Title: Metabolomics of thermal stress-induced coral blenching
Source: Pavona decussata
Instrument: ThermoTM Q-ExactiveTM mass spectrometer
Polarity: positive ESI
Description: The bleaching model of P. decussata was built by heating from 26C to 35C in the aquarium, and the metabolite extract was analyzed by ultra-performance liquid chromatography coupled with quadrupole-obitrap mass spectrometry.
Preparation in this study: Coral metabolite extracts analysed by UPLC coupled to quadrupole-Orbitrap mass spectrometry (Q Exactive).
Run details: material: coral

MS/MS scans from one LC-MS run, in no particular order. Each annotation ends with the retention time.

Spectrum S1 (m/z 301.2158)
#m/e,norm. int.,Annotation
71.0860,4,C5H11+
81.0701,4,C6H9+
83.0860,5,C6H11+
91.0546,4,C7H7+
93.0701,6,C7H9+
109.1013,4,C8H13+
117.0701,7,C9H9+
129.0704,4,C10H9+
131.0857,10,C10H11+
133.1008,6,C10H13+
143.0855,6,C11H11+
145.1010,6,C11H13+
157.1014,6,C12H13+
173.1324,9,C13H17+
185.1333,4,C14H17+
187.1115,4,C13H15O+
199.1118,5,C14H15O+
217.1224,6,C14H17O2+ (C6H12 lost)
245.0786,5,
255.2106,10,C19H27+ (CH2O2 lost)
283.2061,10,C20H27O+ (H2O lost)
301.2148,100,precursor
Spectrum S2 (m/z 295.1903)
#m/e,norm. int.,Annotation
57.0704,28,C4H9+
71.0861,6,C5H11+
95.0861,7,C7H11+
111.0444,12,C6H7O2+
135.1168,7,C10H15+
137.0598,88,C8H9O2+
151.0766,6,C9H11O2+
161.0961,100,C11H13O+
162.0995,12,
165.0544,35,C9H9O3+
175.1114,6,C12H15O+
183.0650,19,C9H11O4+
203.1064,55,
203.1802,9,C15H23+ (C2H4O4 lost)
204.1108,14,
221.1167,26,C13H17O3+ (C4H10O lost)
222.1212,8,
231.1741,12,C16H23O+ (CH2O2 + H2O lost)
249.1850,18,C16H25O2+ (CH2O2 lost)
277.1798,99,C17H25O3+ (H2O lost)
278.1841,14,
295.1902,23,precursor
Spectrum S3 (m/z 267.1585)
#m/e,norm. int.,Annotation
91.0545,5,C7H7+
95.0859,5,C7H11+
107.0859,19,C8H11+
109.1008,4,C8H13+
111.0442,12,C6H7O2+
119.0862,5,C9H11+
125.0600,4,C7H9O2+
125.0963,4,
137.0598,100,C8H9O2+
138.0629,6,
151.0748,5,C9H11O2+
161.0961,4,C11H13O+
175.1482,8,C13H19+ (C2H4O4 lost)
185.1325,8,C14H17+ (CH6O4 lost)
193.1581,4,
203.1434,14,C14H19O+ (CH2O2 + H2O lost)
213.1271,9,C15H17O+ (3 H2O lost)
221.1534,13,C14H21O2+ (CH2O2 lost)
231.1376,8,C15H19O2+ (2 H2O lost)
249.1483,53,C15H21O3+ (H2O lost)
250.1517,9,
267.1584,58,precursor
Spectrum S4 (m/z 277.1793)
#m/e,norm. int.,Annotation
57.0705,4,C4H9+
81.0702,4,C6H9+
95.0857,2,
111.0443,12,C6H7O2+
125.0599,3,C7H9O2+
133.1010,2,
135.1167,3,C10H15+
137.0596,80,C8H9O2+
138.0632,5,
147.1163,3,
149.0961,4,C10H13O+
161.0961,5,C11H13O+
165.0909,3,
175.1119,4,C12H15O+
179.1067,4,C11H15O2+ (C6H10O lost)
203.1789,6,C15H23+ (C2H2O3 lost)
221.1168,2,
231.1745,8,C16H23O+ (CH2O2 lost)
235.1690,40,C15H23O2+ (C2H2O lost)
236.1722,5,
249.1844,5,C16H25O2+ (CO lost)
277.1796,100,precursor
Spectrum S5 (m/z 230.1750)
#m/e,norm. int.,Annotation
95.0857,3,
111.0444,20,C6H7O2+
125.0600,3,
135.1170,6,C10H15+ (C2H9NO3 lost)
145.1012,4,
163.1119,12,C11H15O+ (CH9NO2 lost)
181.1222,100,C11H17O2+ (CH7NO lost)
182.1258,10,
213.1484,37,C12H21O3+ (NH3 lost)
214.1519,5,
Spectrum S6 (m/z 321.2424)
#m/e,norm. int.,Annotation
107.0857,6,C8H11+
191.1429,3,
275.2367,12,C19H31O+ (CH2O2 lost)
285.2197,3,
303.2316,100,C20H31O2+ (H2O lost)
304.2352,13,
321.2423,16,precursor
Spectrum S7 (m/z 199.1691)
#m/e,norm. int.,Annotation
55.0547,10,C4H7+
57.0705,9,C4H9+
61.8913,4,
67.0595,5,
67.0625,16,
69.0704,100,C5H9+
71.0495,8,C4H7O+
74.0968,7,
81.0705,6,C6H9+
83.0859,14,C6H11+
84.9601,28,
97.1014,9,C7H13+
102.9704,8,
106.0652,9,
111.1170,80,C8H15+ (C4H8O2 lost)
143.0840,5,
157.1017,8,
163.1476,5,C12H19+ (2 H2O lost)
182.8605,5,
Spectrum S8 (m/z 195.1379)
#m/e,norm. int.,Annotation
67.0546,6,C5H7+
67.1002,5,
71.0860,3,C5H11+
79.0547,10,C6H7+
81.0703,11,C6H9+
84.9600,8,
93.0702,21,C7H9+
95.0859,4,C7H11+
107.0859,17,C8H11+ (C4H8O2 lost)
111.0442,6,C6H7O2+ (C6H12 lost)
121.1014,9,C9H13+ (C3H6O2 lost)
135.0802,5,C9H11O+ (C3H8O lost)
135.1168,11,C10H15+ (C2H4O2 lost)
139.0754,11,C8H11O2+ (C4H8 lost)
145.1009,7,C11H13+ (CH6O2 lost)
149.1324,45,C11H17+ (CH2O2 lost)
149.9614,3,
150.1358,4,
163.0388,6,
163.1112,9,C11H15O+ (CH4O lost)
177.1269,8,C12H17O+ (H2O lost)
195.1379,100,precursor
Spectrum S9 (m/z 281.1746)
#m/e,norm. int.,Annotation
111.0439,16,C6H7O2+
121.1013,8,C9H13+
123.1175,4,C9H15+
133.1017,5,C10H13+
137.0597,100,C8H9O2+
138.0632,6,
147.1167,4,C11H15+
149.0233,7,C8H5O3+
149.0963,6,C10H13O+
150.0273,6,
165.0911,4,C10H13O2+
179.1073,5,C11H15O2+
189.1647,8,C14H21+ (C2H4O4 lost)
191.9191,3,
199.1484,4,
217.1587,20,C15H21O+ (CH2O2 + H2O lost)
235.1688,20,C15H23O2+ (CH2O2 lost)
249.1472,4,
263.1638,33,C16H23O3+ (H2O lost)
281.1743,87,precursor
Spectrum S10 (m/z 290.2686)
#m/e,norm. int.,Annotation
56.0501,2,C3H6N+
58.0657,2,C3H8N+
74.0604,3,C3H8NO+
86.0603,1,C4H8NO+
88.0761,1,C4H10NO+
118.0863,1,C5H12NO2+
122.0812,5,C4H12NO3+
242.2475,13,C15H32NO+ (CH4O2 lost)
243.2503,1,
272.2583,1,C16H34NO2+ (H2O lost)
290.2686,100,precursor
Spectrum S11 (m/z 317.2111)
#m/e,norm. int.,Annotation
67.0547,8,C5H7+
71.0859,8,C5H11+
79.0547,8,C6H7+
81.0701,14,C6H9+
91.0547,8,C7H7+
95.0857,26,C7H11+
105.0703,23,C8H9+
106.0864,11,
117.0694,7,C9H9+
123.0805,100,C8H11O+
133.0645,14,C9H9O+
147.1168,12,C11H15+
149.1324,11,C11H17+
151.0753,65,C9H11O2+
175.1120,32,C12H15O+
183.1163,7,C14H15+
215.1069,8,C14H15O2+
215.1424,10,
281.1910,7,C20H25O+ (2 H2O lost)
299.2002,69,C20H27O2+ (H2O lost)
300.2040,13,
317.2102,72,precursor
Spectrum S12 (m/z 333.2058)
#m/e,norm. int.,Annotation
79.0544,6,C6H7+
95.0858,23,C7H11+
105.0701,26,C8H9+
123.0806,100,C8H11O+
124.0837,5,
133.0648,28,C9H9O+
149.0596,6,C9H9O2+
151.0753,66,C9H11O2+
163.1115,12,C11H15O+
165.1275,16,C11H17O+
189.1276,7,C13H17O+
191.1061,14,C12H15O2+
199.1118,6,C14H15O+
205.1229,5,C13H17O2+
231.1376,12,C15H19O2+
269.1902,7,C19H25O+ (CH2O2 + H2O lost)
279.1753,10,C20H23O+ (3 H2O lost)
287.2002,9,C19H27O2+ (CH2O2 lost)
297.1857,29,C20H25O2+ (2 H2O lost)
315.1955,79,C20H27O3+ (H2O lost)
316.1992,12,
333.2043,11,precursor
Spectrum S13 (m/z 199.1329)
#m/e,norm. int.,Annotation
55.0548,19,C4H7+
57.0704,11,C4H9+
69.0704,78,C5H9+
71.0496,11,C4H7O+
79.0546,17,C6H7+
81.0701,12,C6H9+
83.0858,13,C6H11+
84.9599,14,
85.0651,11,C5H9O+
93.0701,29,C7H9+
97.0286,19,C5H5O2+
107.0855,8,C8H11+ (C3H8O3 lost)
111.0442,15,C6H7O2+ (C5H12O lost)
111.1171,69,C8H15+ (C3H4O3 lost)
113.0601,8,C6H9O2+ (C5H10O lost)
121.0646,12,C8H9O+ (C3H10O2 lost)
121.1012,42,C9H13+ (C2H6O3 lost)
125.0598,10,C7H9O2+ (C4H10O lost)
131.0855,38,C10H11+ (CH8O3 lost)
149.0963,69,C10H13O+ (CH6O2 lost)
167.1069,27,C10H15O2+ (CH4O lost)
181.1221,100,C11H17O2+ (H2O lost)
Spectrum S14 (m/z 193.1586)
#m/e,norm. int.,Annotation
69.0703,12,C5H9+
84.9600,23,
93.0702,12,C7H9+
95.0491,9,C6H7O+ (C7H14 lost)
95.0861,12,C7H11+ (C6H10O lost)
102.9707,10,
105.0702,8,C8H9+ (C5H12O lost)
107.0859,9,C8H11+ (C5H10O lost)
107.9600,27,
109.0649,28,C7H9O+ (C6H12 lost)
109.1014,11,C8H13+ (C5H8O lost)
119.0857,16,C9H11+ (C4H10O lost)
121.1015,8,C9H13+ (C4H8O lost)
123.1167,14,C9H15+ (C4H6O lost)
133.1010,13,C10H13+ (C3H8O lost)
135.0444,7,
135.1165,34,C10H15+ (C3H6O lost)
137.0963,11,C9H13O+ (C4H8 lost)
149.1328,7,C11H17+ (C2H4O lost)
169.9602,11,
175.1480,45,C13H19+ (H2O lost)
193.1586,100,precursor
Spectrum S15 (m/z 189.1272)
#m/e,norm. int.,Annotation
65.9866,2,
65.9903,5,
69.0338,2,C4H5O+
84.9599,3,
91.0545,2,C7H7+ (C6H10O lost)
105.0699,7,C8H9+ (C5H8O lost)
107.0854,2,C8H11+ (C5H6O lost)
117.0702,2,C9H9+ (C4H8O lost)
119.0856,9,C9H11+ (C4H6O lost)
121.1010,2,C9H13+ (C4H4O lost)
131.0856,3,C10H11+ (C3H6O lost)
133.1011,2,C10H13+ (C3H4O lost)
143.0854,3,C11H11+ (C2H6O lost)
145.1013,3,C11H13+ (C2H4O lost)
146.1089,2,C11H14+•
147.0805,6,C10H11O+ (C3H6 lost)
147.1167,17,C11H15+ (C2H2O lost)
156.0932,10,C12H12+•
165.0239,2,
171.1171,2,C13H15+ (H2O lost)
174.1042,6,C12H14O+•
189.1273,100,precursor
Spectrum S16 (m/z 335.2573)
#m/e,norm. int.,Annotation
67.0548,7,C5H7+
79.0546,5,C6H7+
81.0703,7,C6H9+
93.0702,6,C7H9+
95.0859,6,C7H11+
109.0651,5,C7H9O+
119.0857,4,C9H11+
121.1013,5,C9H13+
133.1009,4,
137.0597,11,C8H9O2+
139.0753,11,C8H11O2+
149.1326,5,C11H17+
151.1482,8,C11H19+
161.1325,5,C12H17+
179.1431,11,C12H19O+
189.1276,4,C13H17O+
191.1429,7,C13H19O+
289.2519,18,
299.2000,5,
317.2129,6,
317.2473,100,C21H33O2+ (H2O lost)
318.2507,15,
Spectrum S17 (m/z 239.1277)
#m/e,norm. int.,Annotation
71.0860,100,C5H11+
81.0702,16,C6H9+
83.0858,10,C6H11+
91.0546,15,C7H7+
93.0700,9,C7H9+
95.0858,15,C7H11+
97.0286,18,C5H5O2+
99.0808,79,C6H11O+
105.0703,15,C8H9+
107.0492,11,C7H7O+
107.0858,10,C8H11+
109.0647,18,C7H9O+
119.0855,12,C9H11+
125.0234,20,C6H5O3+
133.0651,12,C9H9O+
141.0910,32,C8H13O2+ (C5H6O2 lost)
147.1170,17,C11H15+ (C2H4O4 lost)
151.0390,9,C8H7O3+ (C5H12O lost)
165.1276,16,C11H17O+ (C2H2O3 lost)
175.1125,12,C12H15O+ (CH2O2 + H2O lost)
179.1430,21,
207.1377,18,
Spectrum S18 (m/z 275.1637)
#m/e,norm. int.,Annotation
67.1011,6,
70.0657,5,
71.0860,4,
88.0760,16,
95.0857,5,C7H11+
102.0917,5,
106.0865,17,
159.0807,3,
181.1222,4,C11H17O2+ (C6H6O lost)
197.1324,4,
215.1432,100,C15H19O+ (C2H4O2 lost)
216.1468,11,
256.2643,15,
257.2663,3,
275.1635,8,precursor

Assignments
S1 (301.2158): The ion is C20H29O2+. Confidence 0.99. Retention 20.6 min.
S2 (295.1903): The ion is C17H27O4+. Retention 18.7 min.
S3 (267.1585): The ion is C15H23O4+. Confidence 1.00. Retention 18.1 min.
S4 (277.1793): The ion is C17H25O3+. Retention 18.6 min.
S5 (230.1750): Ion C12H24NO3+, likely [M+NH4]+ of C12H20O3; structure open. Confidence 0.98. Retention 18.3 min.
S6 (321.2424): Ion C20H33O3+, likely [M+H]+ of C20H32O3; structure open. Confidence 0.97. Retention 19.2 min.
S7 (199.1691): The ion is C12H23O2+. May be an in-source fragment. Confidence 1.00. Retention 19.2 min.
S8 (195.1379): The ion is C12H19O2+. Retention 18.3 min.
S9 (281.1746): The ion is C16H25O4+. Retention 17.8 min.
S10 (290.2686): Ion C16H36NO3+, likely [M+H]+ of C16H35NO3; structure open. Retention 17.9 min.
Ranked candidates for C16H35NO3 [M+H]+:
  N,N-bis(2-hydroxyethyl)dodecan-1-amine oxide, CCCCCCCCCCCC[N+]([O-])(CCO)CCO 49%
  something else 51%
S11 (317.2111): The ion is C20H29O3+. Retention 20.2 min.
S12 (333.2058): The ion is C20H29O4+. Confidence 1.00. Retention 18.8 min.
S13 (199.1329): The ion is C11H19O3+. Confidence 1.00. Retention 17.8 min.
S14 (193.1586): The ion is C13H21O+. Confidence 1.00. Retention 20.0 min.
S15 (189.1272): The ion is C13H17O+. Confidence 1.00. Retention 18.3 min.
S16 (335.2573): The ion is C21H35O3+. Retention 20.1 min.
S17 (239.1277): The ion is C13H19O4+. Confidence 0.99. Retention 18.0 min.
S18 (275.1637): Ion C17H23O3+, likely [M+H]+ of C17H22O3; structure open. Retention 17.7 min.
